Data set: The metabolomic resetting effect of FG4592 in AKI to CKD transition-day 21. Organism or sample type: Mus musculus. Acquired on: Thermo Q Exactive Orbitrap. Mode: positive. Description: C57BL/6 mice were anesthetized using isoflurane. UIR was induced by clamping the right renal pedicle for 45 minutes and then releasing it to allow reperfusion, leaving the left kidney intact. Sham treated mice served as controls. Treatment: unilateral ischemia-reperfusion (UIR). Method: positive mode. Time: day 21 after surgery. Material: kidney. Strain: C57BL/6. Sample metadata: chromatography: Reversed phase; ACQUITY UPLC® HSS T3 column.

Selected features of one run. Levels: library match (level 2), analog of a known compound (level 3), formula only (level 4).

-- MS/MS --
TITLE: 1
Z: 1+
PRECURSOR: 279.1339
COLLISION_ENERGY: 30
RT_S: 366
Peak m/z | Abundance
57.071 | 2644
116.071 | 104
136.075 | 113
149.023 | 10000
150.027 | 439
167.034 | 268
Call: Composition C14H19N2O4+; not identified further. Confidence 0.99.
Peak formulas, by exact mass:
57.071 C4H9+
149.023 C8H5O3+

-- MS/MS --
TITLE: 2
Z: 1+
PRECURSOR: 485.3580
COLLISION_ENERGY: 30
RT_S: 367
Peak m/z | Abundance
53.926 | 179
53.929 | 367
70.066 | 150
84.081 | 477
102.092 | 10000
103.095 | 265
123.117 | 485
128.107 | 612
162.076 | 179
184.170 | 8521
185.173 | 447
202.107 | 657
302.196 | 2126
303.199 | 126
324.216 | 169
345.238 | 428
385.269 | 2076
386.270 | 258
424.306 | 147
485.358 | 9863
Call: Ion C26H49N2O6+, likely [M+H]+ of C26H48N2O6; structure open. Class: Piperidines. Confidence 0.99.
Possible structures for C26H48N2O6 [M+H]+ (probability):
49% CC1(C)CC(OC(=O)CCC(=O)OC2CC(C)(C)N(CCO)C(C)(C)C2)CC(C)(C)N1CCO
5% CCON1C(C)(C)CC(OC(=O)CCC(=O)OC2CC(C)(C)N(OCC)C(C)(C)C2)CC1(C)C
46% none of these
Peak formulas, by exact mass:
84.081 C5H10N+
102.092 C5H12NO+
123.117 C9H15+
128.107 C7H14NO+
184.170 C11H22NO+
202.107 C9H16NO4+
302.196 C15H28NO5+
485.358 C26H49N2O6+ precursor

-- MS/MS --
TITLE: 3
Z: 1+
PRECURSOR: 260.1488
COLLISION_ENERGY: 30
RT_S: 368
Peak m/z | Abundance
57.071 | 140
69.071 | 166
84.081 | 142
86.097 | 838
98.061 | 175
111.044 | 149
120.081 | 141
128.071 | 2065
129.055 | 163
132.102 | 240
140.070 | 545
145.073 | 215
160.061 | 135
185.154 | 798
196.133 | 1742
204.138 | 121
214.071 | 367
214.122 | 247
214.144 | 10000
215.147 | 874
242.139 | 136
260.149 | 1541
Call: Ion C12H22NO5+, likely [M+H]+ of C12H21NO5; structure open. Class: Carboxylic acids and derivatives. Confidence 0.96.
Peak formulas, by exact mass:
86.097 C5H12N+
128.071 C6H10NO2+
140.070 C7H10NO2+
185.154 C11H21O2+
196.133 C11H18NO2+
214.144 C11H20NO3+
260.149 C12H22NO5+ precursor

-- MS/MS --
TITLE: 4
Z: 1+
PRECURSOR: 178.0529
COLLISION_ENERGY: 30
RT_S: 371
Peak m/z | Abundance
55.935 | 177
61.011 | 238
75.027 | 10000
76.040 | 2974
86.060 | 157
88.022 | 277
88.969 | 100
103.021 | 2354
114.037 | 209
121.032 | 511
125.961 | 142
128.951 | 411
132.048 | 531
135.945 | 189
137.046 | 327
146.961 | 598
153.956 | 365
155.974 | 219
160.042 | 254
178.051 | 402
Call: Ion C6H12NO3S+, likely [M+H]+ of C6H11NO3S; structure open. Class: Carboxylic acids and derivatives. Confidence 0.97.
Possible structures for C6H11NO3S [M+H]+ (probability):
20% 2-(3-methylsulfanylpropanoylamino)acetic acid, CSCCC(=O)NCC(=O)O (in silico)
80% none of these
Peak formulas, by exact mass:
75.027 C3H7S+
76.040 C2H6NO2+
103.021 C4H7OS+
121.032 C4H9O2S+
132.048 C5H10NOS+

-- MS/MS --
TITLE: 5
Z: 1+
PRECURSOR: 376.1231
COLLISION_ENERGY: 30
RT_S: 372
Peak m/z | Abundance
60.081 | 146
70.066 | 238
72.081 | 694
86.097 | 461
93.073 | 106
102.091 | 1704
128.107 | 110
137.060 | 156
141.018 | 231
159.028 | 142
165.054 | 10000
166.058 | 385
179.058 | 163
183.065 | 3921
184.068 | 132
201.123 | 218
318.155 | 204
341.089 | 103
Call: Ion C15H22NO10+, likely [M+NH4]+ of C15H18O10; structure open. Class: Organooxygen compounds. Confidence 0.97.
Possible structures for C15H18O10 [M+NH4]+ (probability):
8% O=C(O)CCc1cc(O)cc(OC2OC(C(=O)O)C(O)C(O)C2O)c1
3% O=C(CCc1cc(O)cc(O)c1)OC1OC(C(=O)O)C(O)C(O)C1O (in silico)
89% none of these
Peak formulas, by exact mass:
165.054 C9H9O3+
183.065 C9H11O4+

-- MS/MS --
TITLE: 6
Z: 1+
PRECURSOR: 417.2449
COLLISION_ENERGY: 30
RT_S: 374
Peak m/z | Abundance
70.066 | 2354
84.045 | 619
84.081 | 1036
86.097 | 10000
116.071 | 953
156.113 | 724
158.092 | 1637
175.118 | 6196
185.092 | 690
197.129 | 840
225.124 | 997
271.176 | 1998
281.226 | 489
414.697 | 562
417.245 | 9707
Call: Ion C17H33N6O6+, likely [M+H]+ of C17H32N6O6; structure open. Class: Polypeptides. Confidence 0.96.
Peak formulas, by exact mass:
70.066 C4H8N+
84.045 C4H6NO+
84.081 C5H10N+
86.097 C5H12N+
116.071 C5H10NO2+
156.113 C7H14N3O+
158.092 C6H12N3O2+
175.118 C6H15N4O2+
185.092 C8H13N2O3+
197.129 C10H17N2O2+
225.124 C11H17N2O3+
417.245 C17H33N6O6+ precursor

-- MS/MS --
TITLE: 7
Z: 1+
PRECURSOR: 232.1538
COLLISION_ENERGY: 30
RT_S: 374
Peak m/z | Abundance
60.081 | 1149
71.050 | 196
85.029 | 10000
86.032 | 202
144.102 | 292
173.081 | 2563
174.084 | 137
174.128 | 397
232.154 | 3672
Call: [M+H]+ of CAR 4:0, C11H21NO4; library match, given at the level the spectrum supports. Belongs to acylcarnitine.
Peak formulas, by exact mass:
60.081 C3H10N+
71.050 C4H7O+
85.029 C4H5O2+
144.102 C7H14NO2+
173.081 C8H13O4+
232.154 C11H22NO4+ precursor

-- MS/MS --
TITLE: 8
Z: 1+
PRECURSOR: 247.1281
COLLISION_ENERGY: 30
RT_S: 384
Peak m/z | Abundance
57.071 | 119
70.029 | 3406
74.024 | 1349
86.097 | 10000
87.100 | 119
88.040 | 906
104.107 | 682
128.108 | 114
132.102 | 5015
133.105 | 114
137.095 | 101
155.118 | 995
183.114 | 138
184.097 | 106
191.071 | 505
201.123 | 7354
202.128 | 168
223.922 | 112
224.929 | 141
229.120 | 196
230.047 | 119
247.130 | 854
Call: Ion C10H19N2O5+, likely [M+H]+ of C10H18N2O5; structure open. Confidence 0.99.
Possible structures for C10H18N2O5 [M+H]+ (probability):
43% beta-Aspartylleucine, CC(C)CC(NC(=O)CC(N)C(=O)O)C(=O)O
3% Asp-Ile, CCC(C)C(NC(=O)C(N)CC(=O)O)C(=O)O
54% none of these
Peak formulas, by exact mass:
70.029 C3H4NO+
74.024 C2H4NO2+
86.097 C5H12N+
88.040 C3H6NO2+
104.107 C5H14NO+
132.102 C6H14NO2+
155.118 C8H15N2O+
201.123 C9H17N2O3+
247.130 C10H19N2O5+ precursor

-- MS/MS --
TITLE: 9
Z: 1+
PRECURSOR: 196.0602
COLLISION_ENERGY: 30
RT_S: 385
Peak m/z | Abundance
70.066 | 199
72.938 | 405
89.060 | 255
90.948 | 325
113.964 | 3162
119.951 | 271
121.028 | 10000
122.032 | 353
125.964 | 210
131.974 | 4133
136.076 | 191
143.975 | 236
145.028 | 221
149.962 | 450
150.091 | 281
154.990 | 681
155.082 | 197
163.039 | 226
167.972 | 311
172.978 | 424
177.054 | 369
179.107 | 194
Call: Composition C9H10NO4+; not identified further. Confidence 1.00.
Peak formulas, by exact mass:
121.028 C7H5O2+

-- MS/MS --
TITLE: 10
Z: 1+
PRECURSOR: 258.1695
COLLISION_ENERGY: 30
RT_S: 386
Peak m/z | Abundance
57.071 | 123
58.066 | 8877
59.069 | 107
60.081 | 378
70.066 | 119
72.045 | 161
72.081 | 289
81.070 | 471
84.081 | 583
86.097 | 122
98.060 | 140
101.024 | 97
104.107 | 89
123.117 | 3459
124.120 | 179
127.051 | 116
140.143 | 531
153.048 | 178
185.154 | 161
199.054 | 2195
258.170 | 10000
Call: Ion C13H24NO4+, likely [M+H]+ of C13H23NO4; structure open. Confidence 0.97.
Possible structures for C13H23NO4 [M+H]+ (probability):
39% 4-oxo-4-(2,2,6,6-tetramethylpiperidin-4-yl)oxybutanoic acid, CC1(C)CC(OC(=O)CCC(=O)O)CC(C)(C)N1
7% COC(=O)CC(=O)OC1CC(C)(C)NC(C)(C)C1
54% none of these
Peak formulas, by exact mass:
58.066 C3H8N+
60.081 C3H10N+
81.070 C6H9+
84.081 C5H10N+
123.117 C9H15+
140.143 C9H18N+
258.170 C13H24NO4+ precursor

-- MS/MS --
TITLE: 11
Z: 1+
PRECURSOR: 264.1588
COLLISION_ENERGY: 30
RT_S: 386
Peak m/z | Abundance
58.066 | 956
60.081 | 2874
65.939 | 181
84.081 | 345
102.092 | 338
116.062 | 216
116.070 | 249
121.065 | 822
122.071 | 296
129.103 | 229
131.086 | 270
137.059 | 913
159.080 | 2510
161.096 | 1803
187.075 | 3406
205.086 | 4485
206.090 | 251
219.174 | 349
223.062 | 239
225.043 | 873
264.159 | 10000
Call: Composition C15H22NO3+; not identified further. Confidence 1.00.
Peak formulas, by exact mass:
58.066 C3H8N+
60.081 C3H10N+
84.081 C5H10N+
102.092 C5H12NO+
116.070 C5H10NO2+
121.065 C8H9O+
131.086 C10H11+
137.059 C8H9O2+
159.080 C11H11O+
161.096 C11H13O+
187.075 C12H11O2+
205.086 C12H13O3+
264.159 C15H22NO3+ precursor

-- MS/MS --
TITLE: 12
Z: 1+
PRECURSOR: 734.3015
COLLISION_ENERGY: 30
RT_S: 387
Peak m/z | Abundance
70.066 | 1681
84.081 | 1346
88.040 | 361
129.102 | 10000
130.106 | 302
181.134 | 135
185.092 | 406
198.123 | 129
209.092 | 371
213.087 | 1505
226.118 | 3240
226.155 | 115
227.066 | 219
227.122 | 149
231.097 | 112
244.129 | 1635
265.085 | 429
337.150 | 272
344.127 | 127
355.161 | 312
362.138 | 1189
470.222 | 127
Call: Composition C29H48N7O13S+; not identified further. Class: Polypeptides. Confidence 0.95.
Peak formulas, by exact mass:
70.066 C4H8N+
84.081 C5H10N+
129.102 C6H13N2O+
185.092 C8H13N2O3+
213.087 C9H13N2O4+
226.118 C10H16N3O3+
244.129 C10H18N3O4+

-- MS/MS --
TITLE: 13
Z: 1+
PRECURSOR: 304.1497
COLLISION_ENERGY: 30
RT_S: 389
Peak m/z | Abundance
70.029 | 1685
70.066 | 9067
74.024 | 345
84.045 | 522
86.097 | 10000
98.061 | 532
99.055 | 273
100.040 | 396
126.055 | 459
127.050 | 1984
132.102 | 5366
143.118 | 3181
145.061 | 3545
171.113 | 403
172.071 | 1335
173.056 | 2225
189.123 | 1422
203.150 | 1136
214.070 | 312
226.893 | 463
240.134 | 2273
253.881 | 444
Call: Ion C12H22N3O6+, likely [M+H]+ of C12H21N3O6; structure open. Confidence 0.97.
Peak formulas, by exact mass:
70.029 C3H4NO+
70.066 C4H8N+
84.045 C4H6NO+
86.097 C5H12N+
98.061 C5H8NO+
126.055 C6H8NO2+
127.050 C5H7N2O2+
132.102 C6H14NO2+
143.118 C7H15N2O+
145.061 C5H9N2O3+
171.113 C8H15N2O2+
172.071 C6H10N3O3+
173.056 C6H9N2O4+
189.123 C8H17N2O3+
240.134 C11H18N3O3+

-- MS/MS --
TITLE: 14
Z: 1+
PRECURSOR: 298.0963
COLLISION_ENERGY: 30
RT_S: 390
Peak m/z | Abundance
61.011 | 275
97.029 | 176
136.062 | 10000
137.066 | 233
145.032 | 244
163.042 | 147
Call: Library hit: 5'-methylthioadenosine; C11H15N5O3S; [M+H]+; CSCC1OC(n2cnc3c(N)ncnc32)C(O)C1O. (Nucleosides, nucleotides, and analogues > 5-deoxyribonucleosides).
Peak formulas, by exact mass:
61.011 C2H5S+
97.029 C5H5O2+
136.062 C5H6N5+ protonated adenine
145.032 C6H9O2S+
163.042 C6H11O3S+

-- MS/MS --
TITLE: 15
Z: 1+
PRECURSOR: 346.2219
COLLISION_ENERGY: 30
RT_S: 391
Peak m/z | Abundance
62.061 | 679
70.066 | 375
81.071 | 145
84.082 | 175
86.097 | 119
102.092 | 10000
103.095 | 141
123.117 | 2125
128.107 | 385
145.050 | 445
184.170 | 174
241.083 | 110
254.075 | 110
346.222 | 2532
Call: Composition C17H32NO6+; not identified further. Confidence 0.99.
Peak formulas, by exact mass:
62.061 C2H8NO+
102.092 C5H12NO+
123.117 C9H15+
145.050 C6H9O4+
346.222 C17H32NO6+ precursor

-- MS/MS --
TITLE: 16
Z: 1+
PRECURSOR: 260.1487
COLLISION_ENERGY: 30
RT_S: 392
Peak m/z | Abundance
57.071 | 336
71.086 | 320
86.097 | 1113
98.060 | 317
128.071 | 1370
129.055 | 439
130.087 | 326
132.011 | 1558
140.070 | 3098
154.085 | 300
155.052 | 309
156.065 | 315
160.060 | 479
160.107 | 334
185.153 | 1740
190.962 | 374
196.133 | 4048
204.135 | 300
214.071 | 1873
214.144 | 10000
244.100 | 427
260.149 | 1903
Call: Ion C12H22NO5+, likely [M+H]+ of C12H21NO5; structure open. Class: Carboxylic acids and derivatives. Confidence 0.99.
Peak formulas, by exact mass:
86.097 C5H12N+
128.071 C6H10NO2+
129.055 C6H9O3+
140.070 C7H10NO2+
160.060 C6H10NO4+
185.153 C11H21O2+
196.133 C11H18NO2+
214.144 C11H20NO3+
260.149 C12H22NO5+ precursor

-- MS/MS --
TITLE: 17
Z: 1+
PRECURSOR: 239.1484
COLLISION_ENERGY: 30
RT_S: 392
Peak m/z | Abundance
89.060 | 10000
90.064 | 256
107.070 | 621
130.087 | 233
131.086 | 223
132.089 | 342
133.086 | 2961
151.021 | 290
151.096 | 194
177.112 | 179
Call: Composition C10H23O6+; not identified further. Class: Organooxygen compounds. Possibly formed in the source. Confidence 1.00.
Peak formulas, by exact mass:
89.060 C4H9O2+
107.070 C4H11O3+
133.086 C6H13O3+

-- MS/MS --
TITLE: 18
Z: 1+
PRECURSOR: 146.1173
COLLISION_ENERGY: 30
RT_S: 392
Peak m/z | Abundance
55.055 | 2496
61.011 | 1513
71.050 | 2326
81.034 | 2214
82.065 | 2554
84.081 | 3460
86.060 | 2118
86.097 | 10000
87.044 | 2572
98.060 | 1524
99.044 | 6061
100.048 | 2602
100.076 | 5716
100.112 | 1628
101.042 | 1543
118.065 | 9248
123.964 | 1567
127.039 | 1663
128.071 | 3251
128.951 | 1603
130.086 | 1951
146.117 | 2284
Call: Composition C7H16NO2+; not identified further. Confidence 0.97.
Peak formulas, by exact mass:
55.055 C4H7+
71.050 C4H7O+
82.065 C5H8N+
84.081 C5H10N+
86.060 C4H8NO+
86.097 C5H12N+
87.044 C4H7O2+
98.060 C5H8NO+
100.076 C5H10NO+
100.112 C6H14N+
130.086 C6H12NO2+
146.117 C7H16NO2+ precursor

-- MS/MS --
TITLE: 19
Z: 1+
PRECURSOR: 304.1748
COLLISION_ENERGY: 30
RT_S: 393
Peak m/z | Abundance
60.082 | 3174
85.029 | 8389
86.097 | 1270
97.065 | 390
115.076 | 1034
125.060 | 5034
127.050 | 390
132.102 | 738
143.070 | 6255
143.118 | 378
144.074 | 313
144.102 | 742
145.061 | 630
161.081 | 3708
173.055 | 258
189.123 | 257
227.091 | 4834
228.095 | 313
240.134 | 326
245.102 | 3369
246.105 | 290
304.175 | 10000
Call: Lipid: CAR 7:1;O2 (C14H25NO6, [M+H]+).
Peak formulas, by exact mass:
60.082 C3H10N+
85.029 C4H5O2+
86.097 C5H12N+
97.065 C6H9O+
115.076 C6H11O2+
125.060 C7H9O2+
132.102 C6H14NO2+
143.070 C7H11O3+
144.102 C7H14NO2+
161.081 C7H13O4+
227.091 C11H15O5+
245.102 C11H17O6+
304.175 C14H26NO6+ precursor

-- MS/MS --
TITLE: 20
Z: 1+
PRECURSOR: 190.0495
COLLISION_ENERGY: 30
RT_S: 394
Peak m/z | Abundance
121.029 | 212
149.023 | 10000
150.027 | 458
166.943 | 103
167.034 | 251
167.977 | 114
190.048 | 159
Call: Ion formula probably C10H8NO3+. Confidence 0.57.
Peak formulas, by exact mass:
149.023 C8H5O3+
190.048 C10H8NO3+ precursor

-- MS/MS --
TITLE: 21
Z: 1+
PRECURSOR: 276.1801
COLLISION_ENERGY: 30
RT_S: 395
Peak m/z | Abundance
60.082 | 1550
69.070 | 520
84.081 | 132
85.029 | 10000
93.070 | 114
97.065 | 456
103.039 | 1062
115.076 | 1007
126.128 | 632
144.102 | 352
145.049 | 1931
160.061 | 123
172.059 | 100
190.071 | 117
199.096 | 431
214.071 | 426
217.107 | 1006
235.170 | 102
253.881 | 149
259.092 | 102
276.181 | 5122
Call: Lipid: CAR 6:0;O (C13H25NO5, [M+H]+).
Peak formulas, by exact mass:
60.082 C3H10N+
69.070 C5H9+
85.029 C4H5O2+
97.065 C6H9O+
103.039 C4H7O3+
115.076 C6H11O2+
126.128 C8H16N+
145.049 C6H9O4+
199.096 C10H15O4+
217.107 C10H17O5+
276.181 C13H26NO5+ precursor

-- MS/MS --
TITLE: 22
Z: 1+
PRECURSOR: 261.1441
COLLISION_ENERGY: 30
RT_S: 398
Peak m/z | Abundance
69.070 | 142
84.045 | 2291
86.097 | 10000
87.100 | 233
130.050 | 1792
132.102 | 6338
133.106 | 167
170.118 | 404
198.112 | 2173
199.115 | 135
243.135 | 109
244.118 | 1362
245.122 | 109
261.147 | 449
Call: Neutral formula C11H20N2O5 ([M+H]+); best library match gamma-Glutamylleucine, SMILES OC(=O)C(CC(C)C)N=C(O)CCC(N)C(=O)O. Stereochemistry is not determined. Class: Organic acids and derivatives > Carboxylic acids and derivatives.
Peak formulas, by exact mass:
84.045 C4H6NO+
86.097 C5H12N+
130.050 C5H8NO3+
132.102 C6H14NO2+
170.118 C9H16NO2+
198.112 C10H16NO3+
243.135 C11H19N2O4+
244.118 C11H18NO5+
261.147 C11H21N2O5+ precursor

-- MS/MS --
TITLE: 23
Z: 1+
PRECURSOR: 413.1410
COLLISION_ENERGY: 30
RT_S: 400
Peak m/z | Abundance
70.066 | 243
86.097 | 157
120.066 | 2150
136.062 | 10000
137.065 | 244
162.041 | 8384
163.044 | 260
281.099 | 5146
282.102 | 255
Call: N6-Threonylcarbamoyladenosine, C15H20N6O8, [M+H]+, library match (level 2). SMILES CC(O)C(NC(=O)Nc1ncnc2c1ncn2C1OC(CO)C(O)C1O)C(=O)O. (Purine nucleosides).
Peak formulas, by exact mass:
120.066 C4H10NO3+
136.062 C5H6N5+ protonated adenine
281.099 C10H13N6O4+

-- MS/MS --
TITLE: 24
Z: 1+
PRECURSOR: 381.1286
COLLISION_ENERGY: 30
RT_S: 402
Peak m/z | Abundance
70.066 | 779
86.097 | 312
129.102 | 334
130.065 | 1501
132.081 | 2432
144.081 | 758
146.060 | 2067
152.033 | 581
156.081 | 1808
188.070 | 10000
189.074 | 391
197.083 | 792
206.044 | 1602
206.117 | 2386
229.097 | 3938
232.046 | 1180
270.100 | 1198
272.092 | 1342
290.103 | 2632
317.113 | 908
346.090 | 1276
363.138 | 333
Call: Ion C17H21N2O8+, likely [M+H]+ of C17H20N2O8; structure open. Confidence 0.97.
Possible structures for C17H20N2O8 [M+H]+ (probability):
6% O=C(O)C(Cc1c[nH]c2ccccc12)NC(=O)C1OC(O)C(O)C(O)C1O (in silico)
4% NC(Cc1cn(C2OC(C(=O)O)C(O)C(O)C2O)c2ccccc12)C(=O)O (in silico)
90% none of these
Peak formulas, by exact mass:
70.066 C4H8N+
130.065 C9H8N+
132.081 C9H10N+
144.081 C10H10N+
146.060 C9H8NO+
152.033 C7H6NO3+
156.081 C11H10N+
188.070 C11H10NO2+
206.117 C12H16NO2+
229.097 C13H13N2O2+
232.046 C8H10NO7+
270.100 C15H14N2O3+•
272.092 C15H14NO4+
290.103 C15H16NO5+
317.113 C16H17N2O5+

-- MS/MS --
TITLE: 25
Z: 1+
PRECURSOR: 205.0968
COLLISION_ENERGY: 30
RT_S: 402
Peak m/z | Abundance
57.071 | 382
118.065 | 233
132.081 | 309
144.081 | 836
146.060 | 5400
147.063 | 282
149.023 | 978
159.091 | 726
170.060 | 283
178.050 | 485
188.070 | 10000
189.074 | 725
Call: Level 2: Tryptophan | C11H12N2O2 | [M+H]+ | NC(Cc1c[nH]c2ccccc12)C(=O)O The isomer O=C(O)CNCc1c[nH]c2ccccc12 fits about as well. Belongs to Indoles and derivatives.
Peak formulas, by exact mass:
118.065 C8H8N+
132.081 C9H10N+
144.081 C10H10N+
146.060 C9H8NO+
159.091 C10H11N2+
170.060 C11H8NO+
188.070 C11H10NO2+
